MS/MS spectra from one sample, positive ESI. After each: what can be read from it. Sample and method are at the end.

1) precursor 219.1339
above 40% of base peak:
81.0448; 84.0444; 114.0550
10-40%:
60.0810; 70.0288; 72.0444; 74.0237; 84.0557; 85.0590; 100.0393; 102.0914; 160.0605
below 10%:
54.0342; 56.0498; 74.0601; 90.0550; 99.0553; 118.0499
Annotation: Composition C9H19N2O4+; not identified further. RT = 9.4 min.
Assigned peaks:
  160.0605: C6H10NO4+ (C3H9N lost)
  118.0499: C4H8NO3+
  114.0550: C5H8NO2+
  102.0914: C5H12NO+
  100.0393: C4H6NO2+
  99.0553: C4H7N2O+
  90.0550: C3H8NO2+
  84.0444: C4H6NO+
  81.0448: C4H5N2+
  74.0601: C3H8NO+
  74.0237: C2H4NO2+
  72.0444: C3H6NO+
  70.0288: C3H4NO+
  60.0810: C3H10N+
  56.0498: C3H6N+
  54.0342: C3H4N+

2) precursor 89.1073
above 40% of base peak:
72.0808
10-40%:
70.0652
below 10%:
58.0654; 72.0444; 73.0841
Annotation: C4H13N2+; most likely C4H12N2 as [M+H]+. No structure assigned. Class: Organonitrogen compounds. RT = 9.0 min.
Ranked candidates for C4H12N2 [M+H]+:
  Putrescine, NCCCCN (0.45)
  none of these (0.55)
Assigned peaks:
  72.0808: C4H10N+ (NH3 lost)

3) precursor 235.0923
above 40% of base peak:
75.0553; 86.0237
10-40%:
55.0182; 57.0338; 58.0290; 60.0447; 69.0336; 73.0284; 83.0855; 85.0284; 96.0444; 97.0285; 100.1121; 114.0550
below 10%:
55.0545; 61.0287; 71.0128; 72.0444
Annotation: C8H15N2O6+; most likely C8H14N2O6 as [M+H]+. No structure assigned. RT = 9.3 min.
Ranked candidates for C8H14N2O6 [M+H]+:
  O=CNCC(=O)NC1OC(CO)C(O)C1O (0.28)
  NC(=O)CN(C=O)C1OC(CO)C(O)C1O (0.14)
  none of these (0.58)
Assigned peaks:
  114.0550: C5H8NO2+
  100.1121: C6H14N+
  97.0285: C5H5O2+
  96.0444: C5H6NO+
  86.0237: C3H4NO2+
  85.0284: C4H5O2+
  83.0855: C6H11+
  75.0553: C2H7N2O+
  73.0284: C3H5O2+
  72.0444: C3H6NO+
  71.0128: C3H3O2+
  69.0336: C4H5O+
  61.0287: C2H5O2+
  60.0447: C2H6NO+
  58.0290: C2H4NO+
  57.0338: C3H5O+
  55.0545: C4H7+
  55.0182: C3H3O+

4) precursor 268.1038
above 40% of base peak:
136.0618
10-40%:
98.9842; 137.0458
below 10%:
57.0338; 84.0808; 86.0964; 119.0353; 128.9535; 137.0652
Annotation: Tentative: Adenosine (C10H13N5O4, [M+H]+), Nc1ncnc2c1ncn2C1OC(CO)C(O)C1O, or a close isomer. Class: Purine nucleosides. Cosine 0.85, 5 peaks. RT = 8.6 min.
Assigned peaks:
  137.0458: C5H5N4O+
  136.0618: C5H6N5+
  119.0353: C5H3N4+
  57.0338: C3H5O+

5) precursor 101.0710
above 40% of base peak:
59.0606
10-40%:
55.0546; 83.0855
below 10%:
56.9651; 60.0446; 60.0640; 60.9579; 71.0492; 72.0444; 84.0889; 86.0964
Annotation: C4H9N2O+; most likely C4H8N2O as [M+H]+. No structure assigned. Class: Carboxylic acids and derivatives. RT = 8.4 min.
Ranked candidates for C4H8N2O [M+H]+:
  CC(=O)N(C)C=N (in silico) (0.20)
  none of these (0.80)
Assigned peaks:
  72.0444: C3H6NO+ (CH3N lost)
  60.0446: C2H6NO+ (C2H3N lost)
  59.0606: C2H7N2+ (C2H2O lost)

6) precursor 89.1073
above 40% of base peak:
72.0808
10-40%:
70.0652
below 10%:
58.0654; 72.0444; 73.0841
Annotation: C4H13N2+; most likely C4H12N2 as [M+H]+. No structure assigned. Class: Organonitrogen compounds. RT = 8.5 min.
Ranked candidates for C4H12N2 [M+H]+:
  Putrescine, NCCCCN (0.45)
  none of these (0.55)
Assigned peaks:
  72.0808: C4H10N+ (NH3 lost)

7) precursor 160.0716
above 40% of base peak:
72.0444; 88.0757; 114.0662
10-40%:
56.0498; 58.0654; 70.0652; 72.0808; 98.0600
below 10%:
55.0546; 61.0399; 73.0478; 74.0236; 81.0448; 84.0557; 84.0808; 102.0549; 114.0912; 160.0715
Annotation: C5H10N3O3+; most likely C5H9N3O3 as [M+H]+. No structure assigned. RT = 9.3 min.
Ranked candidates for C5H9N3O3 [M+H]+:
  3-imino-1,2,4-oxadiazepane-5-carboxylic acid, N=C1NOCCC(C(=O)O)N1 (0.24)
  N=C(N)NCCC(=O)C(=O)O (in silico) (0.03)
  none of these (0.73)
Assigned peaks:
  160.0715: precursor
  114.0662: C4H8N3O+ (CH2O2 lost)
  102.0549: C4H8NO2+ (CH2N2O lost)
  88.0757: C4H10NO+ (CN2O2 lost)
  81.0448: C4H5N2+ (CH5NO3 lost)
  72.0808: C4H10N+ (CN2O3 lost)
  72.0444: C3H6NO+ (C2H4N2O2 lost)
  70.0652: C4H8N+ (CH2N2O3 lost)
  58.0654: C3H8N+
  56.0498: C3H6N+
  55.0546: C4H7+

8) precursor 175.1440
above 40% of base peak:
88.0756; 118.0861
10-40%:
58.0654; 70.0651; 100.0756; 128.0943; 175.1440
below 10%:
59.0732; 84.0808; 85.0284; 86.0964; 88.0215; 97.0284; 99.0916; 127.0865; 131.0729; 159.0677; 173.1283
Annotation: Composition C8H19N2O2+; not identified further. RT = 8.8 min.
Assigned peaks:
  175.1440: precursor
  127.0865: C6H11N2O+ (C2H8O lost)
  118.0861: C5H12NO2+ (C3H7N lost)
  100.0756: C5H10NO+ (C3H9NO lost)
  99.0916: C5H11N2+ (C3H8O2 lost)
  88.0756: C4H10NO+ (C4H9NO lost)
  86.0964: C5H12N+ (C3H7NO2 lost)
  85.0284: C4H5O2+ (C4H14N2 lost)
  84.0808: C5H10N+ (C3H9NO2 lost)
  70.0651: C4H8N+
  58.0654: C3H8N+

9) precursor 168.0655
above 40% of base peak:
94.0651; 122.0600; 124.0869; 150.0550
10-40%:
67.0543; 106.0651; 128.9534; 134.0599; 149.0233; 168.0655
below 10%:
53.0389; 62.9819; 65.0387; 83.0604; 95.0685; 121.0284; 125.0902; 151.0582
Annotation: Formula C8H9NO3, ion [M+H]+. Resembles Pyridoxal (Cc1ncc(CO)c(C=O)c1O) but not peak for peak; possibly an isomer. Class: Organoheterocyclic compounds > Pyridines and derivatives. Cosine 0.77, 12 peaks. RT = 9.0 min.
Assigned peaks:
  168.0655: precursor
  150.0550: C8H8NO2+ (H2O lost)
  122.0600: C7H8NO+ (CH2O2 lost)
  106.0651: C7H8N+ (CH2O3 lost)
  94.0651: C6H8N+ (C2H2O3 lost)
  67.0543: C5H7+
  65.0387: C5H5+

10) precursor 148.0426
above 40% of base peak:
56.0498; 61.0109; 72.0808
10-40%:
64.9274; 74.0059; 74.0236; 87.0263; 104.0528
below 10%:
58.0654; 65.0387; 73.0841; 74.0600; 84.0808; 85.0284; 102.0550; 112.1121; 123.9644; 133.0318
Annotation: Composition C5H10NO2S+; not identified further. RT = 8.8 min.
Ranked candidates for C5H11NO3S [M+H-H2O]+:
  Methionine sulfoxide, C[S+]([O-])CCC(N)C(=O)O (0.10)
  [(1S)-1-carboxy-3-methylsulfanylpropyl]-oxidoazanium, CSCCC([NH2+][O-])C(=O)O (0.06)
  2-amino-4-methylsulfanylbutaneperoxoic acid, CSCCC(N)C(=O)OO (0.06)
  none of these (0.78)
Assigned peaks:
  104.0528: C4H10NS+ (CO2 lost)
  102.0550: C4H8NO2+ (CH2S lost)
  87.0263: C4H7S+ (CH3NO2 lost)
  84.0808: C5H10N+ (O2S lost)
  74.0600: C3H8NO+ (C2H2OS lost)
  74.0236: C2H4NO2+ (C3H6S lost)
  74.0059: C2H4NS+ (C3H6O2 lost)
  72.0808: C4H10N+ (CO2S lost)
  61.0109: C2H5S+ (C3H5NO2 lost)
  58.0654: C3H8N+ (C2H2O2S lost)
  56.0498: C3H6N+ (C2H4O2S lost)

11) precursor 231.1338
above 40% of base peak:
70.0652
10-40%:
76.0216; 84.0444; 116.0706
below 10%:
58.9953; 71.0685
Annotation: Composition C10H19N2O4+; not identified further. Class: Carboxylic acids and derivatives. RT = 9.5 min.
Ranked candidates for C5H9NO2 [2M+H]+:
  Proline, O=C(O)C1CCCN1 (0.30)
  none of these (0.70)
Assigned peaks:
  116.0706: C5H10NO2+
  84.0444: C4H6NO+
  70.0652: C4H8N+

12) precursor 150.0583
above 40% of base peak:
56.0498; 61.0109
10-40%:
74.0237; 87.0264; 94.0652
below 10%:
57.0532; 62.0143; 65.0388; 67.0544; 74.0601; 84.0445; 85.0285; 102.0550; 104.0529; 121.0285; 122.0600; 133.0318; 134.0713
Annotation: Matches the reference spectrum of Methionine. Formula C5H11NO2S, ion [M+H]+, structure CSCCC(N)C(=O)O. Class: Organic acids and derivatives > Carboxylic acids and derivatives. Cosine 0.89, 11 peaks. RT = 8.7 min.
Assigned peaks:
  133.0318: C5H9O2S+ (NH3 lost)
  104.0529: C4H10NS+ (CH2O2 lost)
  102.0550: C4H8NO2+ (CH4S lost)
  87.0264: C4H7S+ (CH5NO2 lost)
  85.0285: C4H5O2+ (CH7NS lost)
  84.0445: C4H6NO+ (CH6OS lost)
  74.0601: C3H8NO+ (C2H4OS lost)
  74.0237: C2H4NO2+ (C3H8S lost)
  61.0109: C2H5S+ (C3H7NO2 lost)
  56.0498: C3H6N+ (C2H6O2S lost)

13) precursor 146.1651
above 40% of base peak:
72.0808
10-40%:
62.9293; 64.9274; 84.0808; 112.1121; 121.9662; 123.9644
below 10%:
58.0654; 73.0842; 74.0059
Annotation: spermidine, C7H19N3, [M+H]+, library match (level 2). SMILES NCCCCNCCCN. Compound class: Organic nitrogen compounds > Organonitrogen compounds. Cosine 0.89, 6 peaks. RT = 8.9 min.
Assigned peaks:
  72.0808: C4H10N+ from *CCCCN
  58.0654: C3H8N+ (C4H12N2 lost)

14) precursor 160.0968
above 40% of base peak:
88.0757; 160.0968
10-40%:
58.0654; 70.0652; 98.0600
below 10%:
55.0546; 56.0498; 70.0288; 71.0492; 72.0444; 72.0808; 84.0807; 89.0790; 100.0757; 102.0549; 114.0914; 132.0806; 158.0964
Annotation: C7H14NO3+; most likely C7H13NO3 as [M+H]+. No structure assigned. RT = 9.1 min.
Assigned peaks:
  160.0968: precursor
  102.0549: C4H8NO2+ (C3H6O lost)
  100.0757: C5H10NO+ (C2H4O2 lost)
  98.0600: C5H8NO+ (C2H6O2 lost)
  88.0757: C4H10NO+ (C3H4O2 lost)
  84.0807: C5H10N+ (C2H4O3 lost)
  72.0808: C4H10N+ (C3H4O3 lost)
  72.0444: C3H6NO+ (C4H8O2 lost)
  70.0652: C4H8N+ (C3H6O3 lost)
  58.0654: C3H8N+
  55.0546: C4H7+

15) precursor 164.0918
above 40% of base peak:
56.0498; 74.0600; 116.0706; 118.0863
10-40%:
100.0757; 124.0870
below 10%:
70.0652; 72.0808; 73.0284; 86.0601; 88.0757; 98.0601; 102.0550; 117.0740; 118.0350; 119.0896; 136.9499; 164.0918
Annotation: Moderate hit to Bicine, O=C(O)CN(CCO)CCO; C6H13NO4 as [M+H]+. The formula is firmer than the structure. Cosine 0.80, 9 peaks. RT = 9.0 min.
Assigned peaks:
  164.0918: precursor
  118.0863: C5H12NO2+ (CH2O2 lost)
  102.0550: C4H8NO2+ (C2H6O2 lost)
  100.0757: C5H10NO+ (CH2O2 + H2O lost)
  88.0757: C4H10NO+ (C2H4O3 lost)
  74.0600: C3H8NO+ (C3H6O3 lost)
  72.0808: C4H10N+ (C2H4O4 lost)
  70.0652: C4H8N+ (C2H6O4 lost)
  56.0498: C3H6N+

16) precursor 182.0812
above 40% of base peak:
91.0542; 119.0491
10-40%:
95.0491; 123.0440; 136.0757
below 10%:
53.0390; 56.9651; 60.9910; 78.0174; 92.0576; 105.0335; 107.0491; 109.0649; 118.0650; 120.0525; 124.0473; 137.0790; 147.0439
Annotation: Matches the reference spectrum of Tyrosine. Formula C9H11NO3, ion [M+H]+, structure NC(Cc1ccc(O)cc1)C(=O)O. Class: Carboxylic acids and derivatives. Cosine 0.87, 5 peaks. RT = 9.6 min.
Assigned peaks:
  136.0757: C8H10NO+ tyrosine immonium
  123.0440: C7H7O2+ (C2H5NO lost)
  119.0491: C8H7O+ (CH5NO2 lost)
  95.0491: C6H7O+ from *c1ccc(O)cc1
  91.0542: C7H7+ benzyl/tropylium

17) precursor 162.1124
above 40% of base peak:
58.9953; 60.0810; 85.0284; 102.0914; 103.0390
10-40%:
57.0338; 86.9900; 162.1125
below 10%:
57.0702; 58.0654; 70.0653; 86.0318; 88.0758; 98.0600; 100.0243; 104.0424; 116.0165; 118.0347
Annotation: Composition C7H16NO3+; not identified further. RT = 9.6 min.
Assigned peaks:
  162.1125: precursor
  103.0390: C4H7O3+ (C3H9N lost)
  102.0914: C5H12NO+ (C2H4O2 lost)
  98.0600: C5H8NO+ (C2H8O2 lost)
  88.0758: C4H10NO+ (C3H6O2 lost)
  85.0284: C4H5O2+ (C3H11NO lost)
  70.0653: C4H8N+ (C3H8O3 lost)
  60.0810: C3H10N+
  58.0654: C3H8N+
  57.0702: C4H9+
  57.0338: C3H5O+

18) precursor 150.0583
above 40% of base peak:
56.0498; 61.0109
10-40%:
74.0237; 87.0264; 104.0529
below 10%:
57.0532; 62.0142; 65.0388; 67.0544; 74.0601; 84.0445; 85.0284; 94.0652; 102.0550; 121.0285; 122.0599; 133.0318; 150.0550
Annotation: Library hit: Methionine; C5H11NO2S; [M+H]+; CSCCC(N)C(=O)O. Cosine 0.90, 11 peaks. RT = 9.1 min.
Assigned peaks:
  133.0318: C5H9O2S+ (NH3 lost)
  104.0529: C4H10NS+ (CH2O2 lost)
  102.0550: C4H8NO2+ (CH4S lost)
  87.0264: C4H7S+ (CH5NO2 lost)
  85.0284: C4H5O2+ (CH7NS lost)
  84.0445: C4H6NO+ (CH6OS lost)
  74.0601: C3H8NO+ (C2H4OS lost)
  74.0237: C2H4NO2+ (C3H8S lost)
  61.0109: C2H5S+ (C3H7NO2 lost)
  56.0498: C3H6N+ (C2H6O2S lost)

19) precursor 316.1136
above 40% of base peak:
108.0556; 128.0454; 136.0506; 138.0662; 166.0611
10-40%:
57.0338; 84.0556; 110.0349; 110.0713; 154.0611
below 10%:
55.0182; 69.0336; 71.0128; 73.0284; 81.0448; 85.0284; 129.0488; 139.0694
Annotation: C12H18N3O7+; most likely C12H17N3O7 as [M+H]+. No structure assigned. RT = 8.8 min.
Assigned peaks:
  166.0611: C7H8N3O2+
  154.0611: C6H8N3O2+
  138.0662: C6H8N3O+
  136.0506: C6H6N3O+
  128.0454: C4H6N3O2+
  110.0713: C5H8N3+
  110.0349: C4H4N3O+
  108.0556: C5H6N3+
  85.0284: C4H5O2+
  84.0556: C3H6N3+
  81.0448: C4H5N2+
  73.0284: C3H5O2+
  71.0128: C3H3O2+
  69.0336: C4H5O+
  57.0338: C3H5O+
  55.0182: C3H3O+

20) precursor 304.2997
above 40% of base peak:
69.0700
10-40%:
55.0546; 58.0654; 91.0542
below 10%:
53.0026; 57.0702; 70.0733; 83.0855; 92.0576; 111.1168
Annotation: C21H38N+; most likely C21H38N as [M]+. No structure assigned. RT = 8.6 min.
Ranked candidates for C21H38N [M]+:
  Benzododecinium, CCCCCCCCCCCC[N+](C)(C)Cc1ccccc1 (0.24)
  none of these (0.76)
Assigned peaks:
  111.1168: C8H15+
  91.0542: C7H7+
  83.0855: C6H11+
  69.0700: C5H9+
  58.0654: C3H8N+
  55.0546: C4H7+

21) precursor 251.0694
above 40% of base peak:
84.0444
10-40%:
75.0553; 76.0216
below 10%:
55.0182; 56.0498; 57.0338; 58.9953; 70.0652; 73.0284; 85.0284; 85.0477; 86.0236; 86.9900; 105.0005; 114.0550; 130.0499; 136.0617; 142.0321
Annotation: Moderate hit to gamma-Glutamylcysteine, NC(CCC(=O)NC(CS)C(=O)O)C(=O)O; C8H14N2O5S as [M+H]+. The formula is firmer than the structure. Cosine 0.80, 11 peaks. RT = 9.5 min.
Assigned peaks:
  142.0321: C6H8NOS+
  130.0499: C5H8NO3+
  105.0005: C3H5O2S+
  86.9900: C3H3OS+
  84.0444: C4H6NO+
  76.0216: C2H6NS+
  58.9953: C2H3S+
  56.0498: C3H6N+

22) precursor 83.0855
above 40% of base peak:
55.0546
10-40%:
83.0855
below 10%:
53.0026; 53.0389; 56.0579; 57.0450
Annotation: Composition C6H11+; not identified further. May be an in-source fragment. RT = 9.2 min.
Assigned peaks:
  83.0855: precursor
  55.0546: C4H7+ (C2H4 lost)

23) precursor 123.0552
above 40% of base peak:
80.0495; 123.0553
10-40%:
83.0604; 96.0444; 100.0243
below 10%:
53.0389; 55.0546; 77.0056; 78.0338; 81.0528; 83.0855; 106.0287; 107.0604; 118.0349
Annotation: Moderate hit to Nicotinamide, NC(=O)c1cccnc1; C6H6N2O as [M+H]+. The formula is firmer than the structure. The spectrum does not separate it from Isonicotinamide (NC(=O)c1ccncc1). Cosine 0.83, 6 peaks. RT = 9.4 min.
Assigned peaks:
  123.0553: precursor
  106.0287: C6H4NO+ (NH3 lost)
  96.0444: C5H6NO+ (HCN lost)
  80.0495: C5H6N+ (HNCO lost)
  78.0338: C5H4N+ (CH3NO lost)
  53.0389: C4H5+ (C2H2N2O lost)

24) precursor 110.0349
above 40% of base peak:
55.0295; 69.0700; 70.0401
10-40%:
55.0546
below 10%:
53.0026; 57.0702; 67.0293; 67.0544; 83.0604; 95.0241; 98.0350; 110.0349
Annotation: C4H4N3O+; most likely C4H3N3O as [M+H]+. No structure assigned. RT = 9.0 min.
Assigned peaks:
  110.0349: precursor
  55.0295: C2H3N2+ (C2HNO lost)
  53.0026: C3HO+ (CH3N3 lost)

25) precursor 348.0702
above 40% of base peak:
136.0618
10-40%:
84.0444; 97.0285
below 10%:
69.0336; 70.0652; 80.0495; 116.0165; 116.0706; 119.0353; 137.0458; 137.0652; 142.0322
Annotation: Level 3: C10H14N5O7P | [M+H]+ | adenosine 5'-monophosphate or isomer | Nc1ncnc2c1ncn2C1OC(COP(=O)(O)O)C(O)C1O Could also be 3'-AMP (Nc1ncnc2c1ncn2C1OC(CO)C(OP(=O)(O)O)C1O). Belongs to Nucleosides, nucleotides, and analogues > Purine nucleotides. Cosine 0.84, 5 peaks. RT = 9.4 min.
Assigned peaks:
  137.0458: C5H5N4O+
  136.0618: C5H6N5+
  119.0353: C5H3N4+
  97.0285: C5H5O2+
  69.0336: C4H5O+

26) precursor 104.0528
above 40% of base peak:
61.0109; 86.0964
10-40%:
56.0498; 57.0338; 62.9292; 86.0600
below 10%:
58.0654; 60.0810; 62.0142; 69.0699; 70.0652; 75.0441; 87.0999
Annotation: C4H10NS+; most likely C4H9NS as [M+H]+. No structure assigned. RT = 9.0 min.
Ranked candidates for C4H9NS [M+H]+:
  N-(methylsulfanylmethyl)ethenamine, C=CNCSC (0.14)
  1-(methylsulfanylmethyl)aziridine, CSCN1CC1 (0.14)
  CSCCC=N (in silico) (0.07)
  none of these (0.65)
Assigned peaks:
  61.0109: C2H5S+ (C2H5N lost)
  58.0654: C3H8N+ (CH2S lost)
  56.0498: C3H6N+ (CH4S lost)

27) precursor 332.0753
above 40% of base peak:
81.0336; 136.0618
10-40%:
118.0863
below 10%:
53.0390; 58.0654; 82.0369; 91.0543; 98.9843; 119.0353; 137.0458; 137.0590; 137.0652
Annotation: [M+H]+ of Deoxyadenosine monophosphate (C10H14N5O6P); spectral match. Nc1ncnc2c1ncn2C1CC(O)C(COP(=O)(O)O)O1. Belongs to Nucleosides, nucleotides, and analogues > Purine nucleotides. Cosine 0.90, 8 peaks. RT = 8.7 min.
Assigned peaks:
  137.0458: C5H5N4O+
  136.0618: C5H6N5+ protonated adenine
  119.0353: C5H3N4+
  81.0336: C5H5O+
  53.0390: C4H5+

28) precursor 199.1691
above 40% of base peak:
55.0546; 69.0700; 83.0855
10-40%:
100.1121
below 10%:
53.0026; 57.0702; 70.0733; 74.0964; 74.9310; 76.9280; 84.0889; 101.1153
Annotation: Composition C12H23O2+; not identified further. RT = 9.6 min.
Assigned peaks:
  83.0855: C6H11+
  69.0700: C5H9+
  55.0546: C4H7+
  53.0026: C3HO+

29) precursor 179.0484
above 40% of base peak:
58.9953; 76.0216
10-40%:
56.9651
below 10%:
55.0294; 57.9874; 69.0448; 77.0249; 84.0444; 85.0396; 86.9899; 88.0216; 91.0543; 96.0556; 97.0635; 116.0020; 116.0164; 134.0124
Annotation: Tentative: Cys-gly (C5H10N2O3S, [M+H]+), NC(CS)C(=O)NCC(=O)O, or a close isomer. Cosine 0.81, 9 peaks. RT = 9.5 min.
Assigned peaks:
  116.0164: C4H6NOS+ (CH5NO2 lost)
  88.0216: C3H6NS+ (C2H5NO3 lost)
  86.9899: C3H3OS+ (C2H8N2O2 lost)
  76.0216: C2H6NS+
  58.9953: C2H3S+

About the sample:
Species: Escherichia coli
Mass spectrometer: Exactive (Thermo Scientific)
Study design: Untargeted LC-MS metabolomics of Escherichia coli treated with eight antibacterial compounds, with blinded analysis to infer modes of action. An untreated control was followed over 4 h to show metabolome drift over time.
Data set: MetaboLights MTBLS464 - GNPS Untargeted Metabolomics To Ascertain Antibiotic Modes of Action
